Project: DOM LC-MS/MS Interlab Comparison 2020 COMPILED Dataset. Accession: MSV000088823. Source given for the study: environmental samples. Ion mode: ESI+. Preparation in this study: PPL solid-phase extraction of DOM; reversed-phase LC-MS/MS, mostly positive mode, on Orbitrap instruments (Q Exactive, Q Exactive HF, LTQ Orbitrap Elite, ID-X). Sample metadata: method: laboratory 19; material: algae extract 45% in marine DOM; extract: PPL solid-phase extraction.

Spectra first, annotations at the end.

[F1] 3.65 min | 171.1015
strong (>30%): 93.070 [C7H9+] 107.085 [C8H11+] 111.080 [C7H11O+] 135.080 [C9H11O+] 153.091 [C9H13O2+]
medium (5-30%): 43.018 [C2H3O+] 79.054 [C6H7+] 83.086 [C6H11+] 95.049 [C6H7O+] 125.060 [C7H9O2+] 125.096 [C8H13O+] 171.102 [C9H15O3+ precursor]
weak (<5%): 46.065 55.018 [C3H3O+] 55.054 59.049 67.054 71.049 81.070 83.049 [C5H7O+] 89.071 91.054 97.065 109.065 109.101 111.044 [C6H7O2+] 117.070 [C9H9+] 153.055
[F2] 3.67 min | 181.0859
strong (>30%): 135.080 [C9H11O+] 163.075 [C10H11O2+] 181.086 [C10H13O3+ precursor]
medium (5-30%): 43.018 [C2H3O+] 79.054 [C6H7+] 83.049 [C5H7O+] 93.070 [C7H9+] 95.049 [C6H7O+] 99.044 [C5H7O2+] 107.049 [C7H7O+] 107.085 [C8H11+] 111.080 [C7H11O+] 117.070 [C9H9+] 121.065 [C8H9O+] 121.101 123.080 135.117 139.075 [C8H11O2+] 153.091 [C9H13O2+] 163.087 163.112
weak (<5%): 95.086 [C7H11+] 97.065 [C6H9O+] 109.065 [C7H9O+] 111.044 [C6H7O2+] 123.044 [C7H7O2+] 125.060 [C7H9O2+] 149.060 [C9H9O2+]
[F3] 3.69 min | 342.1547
strong (>30%): 87.044 [C4H7O2+]
medium (5-30%): 67.054 [C5H7+] 80.049 [C5H6N+] 83.049 [C5H7O+] 86.096 [C5H12N+] 89.060 [C4H9O2+] 98.060 [C5H8NO+] 133.086 [C6H13O3+] 160.076 [C10H10NO+] 202.078 203.107 [C13H15O2+] 261.112 [C15H17O4+] 264.123 [C14H18NO4+] 279.123 [C15H19O5+] 282.134 [C14H20NO5+] 289.107 [C16H17O5+] 298.238 307.081 307.118 [C16H19O6+] 324.107 324.144 [C16H22NO6+] 325.128 [C16H21O7+] 342.155 [C16H24NO7+ precursor]
weak (<5%): 125.060 [C7H9O2+] 158.081 [C7H12NO3+] 250.107 [C13H16NO4+] 278.139 [C15H20NO4+] 310.128 [C15H20NO6+]
[F4] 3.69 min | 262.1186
strong (>30%): 262.119 [C13H16N3O3+ precursor]
medium (5-30%): 86.096 [C5H12N+] 202.061 [C10H8N3O2+] 217.097 [C12H13N2O2+] 220.072 [C10H10N3O3+] 234.124 [C12H16N3O2+]
weak (<5%): 69.070 [C5H9+] 148.051 [C7H6N3O+] 149.035 [C7H5N2O2+] 173.107 [C11H13N2+] 174.066 [C9H8N3O+] 199.086 [C12H11N2O+] 202.078 203.081 216.113 [C12H14N3O+] 244.108 [C13H14N3O2+]
[F5] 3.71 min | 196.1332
strong (>30%): 151.112 [C10H15O+] 196.133 [C11H18NO2+ precursor]
medium (5-30%): 69.070 [C5H9+] 107.086 [C8H11+] 109.101 [C8H13+] 123.117 124.076 [C7H10NO+] 136.076 [C8H10NO+] 138.091 [C8H12NO+] 150.091 [C9H12NO+] 178.086 178.123 [C11H16NO+]
weak (<5%): 69.033 [C4H5O+] 93.070 [C7H9+] 95.049 [C6H7O+] 95.085 [C7H11+] 109.065 [C7H9O+] 122.060 [C7H8NO+] 123.080 135.117 [C10H15+] 137.060 [C8H9O2+] 154.086 [C8H12NO2+] 161.096 [C11H13O+] 164.071 168.102 [C9H14NO2+] 178.050 179.070 179.107 [C11H15O2+]
[F6] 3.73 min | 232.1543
strong (>30%): 114.091 [C6H12NO+] 146.118 [C7H16NO2+]
medium (5-30%): 69.070 [C5H9+] 87.044 [C4H7O2+] 96.081 [C6H10N+] 129.091 [C7H13O2+] 200.128 [C10H18NO3+] 202.078 214.144 [C11H20NO3+] 232.154 [C11H22NO4+ precursor]
weak (<5%): 69.033 79.054 86.060 87.080 97.065 [C6H9O+]
[F7] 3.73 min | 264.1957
strong (>30%): 264.196 [C16H26NO2+ precursor]
medium (5-30%): 58.065 [C3H8N+] 109.065 [C7H9O+] 121.101 169.086 183.102 202.078 229.107 246.113 246.149 246.185 [C16H24NO+]
weak (<5%): 86.096 [C5H12N+] 98.096 [C6H12N+] 107.085 [C8H11+] 123.080 124.112 [C8H14N+] 127.075 [C7H11O2+] 141.091 [C8H13O2+] 145.086 149.096 [C10H13O+] 167.107 [C10H15O2+] 179.070 204.102 218.118 219.102 236.129 246.076 247.108
[F8] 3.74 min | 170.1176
strong (>30%): 55.054 [C4H7+] 83.086 [C6H11+] 97.101 [C7H13+] 107.085 [C8H11+] 124.112 [C8H14N+] 125.096 [C8H13O+] 135.080 [C9H11O+] 142.123 [C8H16NO+] 170.118 [C9H16NO2+ precursor]
medium (5-30%): 55.018 [C3H3O+] 57.070 [C4H9+] 67.054 [C5H7+] 69.034 [C4H5O+] 79.054 [C6H7+] 81.070 [C6H9+] 86.060 [C4H8NO+] 93.070 [C7H9+] 100.076 [C5H10NO+] 100.112 [C6H14N+] 109.101 [C8H13+] 152.107 [C9H14NO+] 153.091 [C9H13O2+]
weak (<5%): 43.018 69.070 [C5H9+] 72.044 83.049 111.080 [C7H11O+] 117.070

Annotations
F1 (171.1015): C9H15O3+; most likely C9H14O3 as [M+H]+. No structure assigned. Confidence 0.97.
Possible structures for C9H14O3 [M+H]+ (probability): 5-(4-oxopentyl)oxolan-2-one, CC(=O)CCCC1CCC(=O)O1 0.15; 6-(3-oxobutyl)oxan-2-one, CC(=O)CCC1CCCC(=O)O1 0.08; other 0.77
F2 (181.0859): Composition C10H13O3+; not identified further. Confidence 1.00.
F3 (342.1547): Composition C16H24NO7+; not identified further.
F4 (262.1186): [M+H]+, C13H15N3O3, CC(C)C1(C)N=C(c2ncccc2C(=O)O)NC1=O, Imazapyr [level 2]
F5 (196.1332): Composition C11H18NO2+; not identified further.
F6 (232.1543): Composition C11H22NO4+; not identified further.
F7 (264.1957): Composition C16H26NO2+; not identified further.
F8 (170.1176): Composition C9H16NO2+; not identified further.
